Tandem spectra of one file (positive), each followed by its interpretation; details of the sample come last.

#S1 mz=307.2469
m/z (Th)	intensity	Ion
173.154	1.000	C10H21O2+
115.112	0.985	C7H15O+
117.091	0.527	C6H13O2+
113.060	0.443	C6H9O2+
114.063	0.358
90.977	0.277
191.105	0.193
97.101	0.053	C7H13+
266.139	0.049
251.088	0.046
115.076	0.045	C6H11O2+
115.064	0.045
116.068	0.040
C16H35O5+; most likely C16H34O5 as [M+H]+. No structure assigned. Confidence 0.93. Observed at 252 s.
Chance of each structure for C16H34O5 [M+H]+: 3-[3-[3-(3-butoxypropoxy)propoxy]propoxy]propan-1-ol, CCCCOCCCOCCCOCCCOCCCO, p=35%; 2-[2-[2-(2-butoxypropoxy)propoxy]propoxy]propan-1-ol, CCCCOC(C)COC(C)COC(C)COC(C)CO, p=13%; CCCCOCC(C)OCC(C)OCC(C)OCC(C)O, p=6%; none of these, p=46%

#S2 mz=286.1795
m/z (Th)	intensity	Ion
216.138	1.000	C14H18NO+
123.080	0.142	C8H11O+
230.154	0.112	C15H20NO+
198.127	0.083	C14H16N+
104.071	0.051	C4H10NO2+
164.107	0.041	C10H14NO+
Tentative composition C18H24NO2+. Confidence 0.85. Observed at 336 s.

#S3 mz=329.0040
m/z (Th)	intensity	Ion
98.984	1.000	C2H4KO2+
174.992	0.144
133.086	0.116	C6H13O3+
89.060	0.088	C4H9O2+
113.060	0.069	C6H9O2+
176.989	0.067	C6H6KN2S+
241.144	0.055
123.117	0.046
C10H14KN2O4S2+; most likely C10H14N2O4S2 as [M+K]+. No structure assigned. Class: Benzene and substituted derivatives. Confidence 0.97. Observed at 255 s.

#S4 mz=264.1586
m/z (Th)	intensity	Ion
113.060	1.000	C6H9O2+
178.122	0.314	C11H16NO+
264.155	0.215
133.088	0.155
160.112	0.068	C11H14N+
134.096	0.067	C9H12N+
Ion formula C15H22NO3+; adduct and structure open. Confidence 0.99. Observed at 218 s.

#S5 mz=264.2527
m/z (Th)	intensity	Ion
107.070	1.000	C4H11O3+
89.060	0.700
85.101	0.251	C6H13+
247.227	0.241	C14H31O3+
113.060	0.051
C14H34NO3+; most likely C14H30O3 as [M+NH4]+. No structure assigned. Class: Organooxygen compounds. Confidence 0.98. Observed at 308 s.
Chance of each structure for C14H30O3 [M+NH4]+: 2-(2-decoxyethoxy)ethanol, CCCCCCCCCCOCCOCCO, p=30%; 2-[2-(8-methylnonoxy)ethoxy]ethanol, CC(C)CCCCCCCOCCOCCO, p=7%; none of these, p=63%

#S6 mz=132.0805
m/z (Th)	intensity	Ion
132.081	1.000	C9H10N+ precursor
91.054	0.421	C7H7+
109.065	0.162
86.096	0.126
88.023	0.058
117.057	0.046	C8H7N+•
119.060	0.039
Ion formula C9H10N+; adduct and structure open. Class: Benzene and substituted derivatives. Confidence 0.99. Observed at 196 s.

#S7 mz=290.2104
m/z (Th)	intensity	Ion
169.159	1.000	C11H21O+
122.060	0.292	C7H8NO+
151.148	0.165	C11H19+
272.201	0.124	C18H26NO+
97.101	0.117	C7H13+
216.174	0.099	C15H22N+
290.213	0.074	C18H28NO2+ precursor
95.085	0.065	C7H11+
109.101	0.061	C8H13+
Ion formula C18H28NO2+; adduct and structure open. Class: Benzene and substituted derivatives. Confidence 0.94. Observed at 287 s.

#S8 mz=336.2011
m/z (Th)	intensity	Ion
113.060	1.000	C6H9O2+
113.042	0.313
291.126	0.263
319.121	0.179
145.086	0.139	C7H13O3+
151.096	0.091	C6H15O4+
219.123	0.064	C10H19O5+
185.063	0.045
133.086	0.044	C6H13O3+
C15H30NO7+; most likely C15H26O7 as [M+NH4]+. No structure assigned. Confidence 0.92. Observed at 202 s.
Chance of each structure for C15H26O7 [M+NH4]+: C=C(C)C(=O)OCCOCCOCCOCCC(=O)OCC, p=23%; none of these, p=77%

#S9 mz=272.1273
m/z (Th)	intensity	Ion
105.033	1.000	C7H5O+
149.060	0.796	C9H9O2+
150.091	0.598	C9H12NO+
229.091	0.170
132.081	0.061	C9H10N+
135.117	0.050	C10H15+
255.159	0.044
C16H18NO3+; most likely C16H17NO3 as [M+H]+. No structure assigned. Class: Benzene and substituted derivatives. Confidence 0.98. Observed at 191 s.

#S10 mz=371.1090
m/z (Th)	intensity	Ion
155.016	1.000	C7H7O2S+
109.065	0.307	C7H9O+
91.054	0.255	C7H7+
354.083	0.163	C16H20NO4S2+
154.078	0.160	C12H10+•
182.063	0.146	C9H12NOS+
134.096	0.089	C9H12N+
124.052	0.079
198.058	0.069	C9H12NO2S+
119.060	0.066	C7H7N2+
154.032	0.053	C7H8NOS+
106.041	0.043
216.945	0.042
C16H23N2O4S2+; most likely C16H19NO4S2 as [M+NH4]+. No structure assigned. Class: Benzene and substituted derivatives. Confidence 0.96. Observed at 300 s.
Chance of each structure for C16H19NO4S2 [M+NH4]+: CCN(S(=O)(=O)c1ccc(C)cc1)S(=O)(=O)c1ccc(C)cc1, p=49%; CCN(S(=O)(=O)c1ccccc1C)S(=O)(=O)c1ccccc1C, p=10%; none of these, p=41%

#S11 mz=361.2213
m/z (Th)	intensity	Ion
129.018	1.000	C5H5O4+
185.081	0.613	C9H13O4+
133.065	0.110
157.013	0.092	C6H5O5+
171.065	0.060
C18H32O7, seen as [M+H]+. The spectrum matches Tributyl citrate, CCCCOC(=O)CC(O)(CC(=O)OCCCC)C(=O)OCCCC (MSI level 2). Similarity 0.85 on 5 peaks. Observed at 331 s.

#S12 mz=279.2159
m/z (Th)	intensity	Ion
87.080	1.000	C5H11O+
145.122	0.970	C8H17O2+
149.023	0.302
279.216	0.275	C14H31O5+ precursor
219.057	0.245
80.948	0.229
117.091	0.197	C6H13O2+
85.065	0.192	C5H9O+
203.164	0.176	C11H23O3+
143.107	0.114	C8H15O2+
103.075	0.098	C5H11O2+
127.111	0.096	C8H15O+
159.054	0.090
163.133	0.060	C8H19O3+
157.050	0.059
75.044	0.055	C3H7O2+
87.044	0.042	C4H7O2+
C14H31O5+; most likely C14H30O5 as [M+H]+. No structure assigned. Class: Organooxygen compounds. Confidence 0.94. Observed at 192 s.
Chance of each structure for C14H30O5 [M+H]+: CCOCC(C)OCC(C)OCC(C)OCC(C)O, p=24%; 2-[2-[2-(2-ethoxypropoxy)propoxy]propoxy]propan-1-ol, CCOC(C)COC(C)COC(C)COC(C)CO, p=3%; none of these, p=73%

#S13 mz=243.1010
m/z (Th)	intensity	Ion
165.055	1.000	C9H9O3+
243.101	0.691	C15H15O3+ precursor
105.033	0.299	C7H5O+
146.096	0.104
215.154	0.057
Ion formula C15H15O3+; adduct and structure open. Class: Benzene and substituted derivatives. Confidence 1.00. Observed at 258 s.

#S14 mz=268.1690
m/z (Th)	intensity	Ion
212.143	1.000	C15H18N+
268.169	0.299	C18H22NO+ precursor
210.128	0.119	C15H16N+
184.112	0.062	C13H14N+
Ion formula C18H22NO+; adduct and structure open. Confidence 1.00. Observed at 332 s.

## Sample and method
Species: Homo sapiens
Acquired on: Q Exactive
Study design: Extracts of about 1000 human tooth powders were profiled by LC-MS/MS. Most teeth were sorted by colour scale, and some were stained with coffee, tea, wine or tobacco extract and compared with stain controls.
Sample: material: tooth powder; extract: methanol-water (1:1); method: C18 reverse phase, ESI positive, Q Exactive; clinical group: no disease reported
Dataset: phase2 1000 teeth
